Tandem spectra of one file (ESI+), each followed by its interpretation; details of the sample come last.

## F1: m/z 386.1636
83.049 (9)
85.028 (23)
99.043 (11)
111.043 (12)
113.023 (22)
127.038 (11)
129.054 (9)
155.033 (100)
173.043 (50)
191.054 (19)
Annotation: Ion C14H28NO11+, likely [M+NH4]+ of C14H24O11; structure open. Likely class: Organooxygen compounds. RT = 1.5 min.
Fragment ions: 191.054 C7H11O6+ | 173.043 C7H9O5+ | 155.033 C7H7O4+ | 129.054 C6H9O3+ | 127.038 C6H7O3+ | 113.023 C5H5O3+ | 111.043 C6H7O2+ | 99.043 C5H7O2+ | 85.028 C4H5O2+ | 83.049 C5H7O+

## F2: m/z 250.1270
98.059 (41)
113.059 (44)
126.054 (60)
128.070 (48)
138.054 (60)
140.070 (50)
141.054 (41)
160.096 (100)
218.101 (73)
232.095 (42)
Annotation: Ion C10H20NO6+, likely [M+H]+ of C10H19NO6; structure open. RT = 1.5 min.
Fragment ions: 218.101 C9H16NO5+ (CH4O lost) | 160.096 C7H14NO3+ (C3H6O3 lost) | 141.054 C7H9O3+ | 140.070 C7H10NO2+ | 138.054 C7H8NO2+ | 128.070 C6H10NO2+ | 126.054 C6H8NO2+ | 113.059 C6H9O2+ | 98.059 C5H8NO+

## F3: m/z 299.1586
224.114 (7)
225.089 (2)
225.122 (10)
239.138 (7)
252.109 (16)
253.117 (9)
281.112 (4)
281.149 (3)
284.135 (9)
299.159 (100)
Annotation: Ion C14H23N2O5+, likely [M+H]+ of C14H22N2O5; structure open. RT = 1.5 min.
Fragment ions: 299.159 precursor | 284.135 C13H20N2O5+• | 253.117 C12H17N2O4+ (C2H6O lost) | 252.109 C12H16N2O4+• | 239.138 C12H19N2O3+ (C2H4O2 lost) | 225.122 C11H17N2O3+ (C3H6O2 lost) | 224.114 C11H16N2O3+•

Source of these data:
Source given for the study: environmental samples
Material: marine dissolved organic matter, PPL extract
Extract: PPL solid-phase extraction
Method: laboratory 30
Study: DOM LC-MS/MS Interlab Comparison 2020 COMPILED Dataset
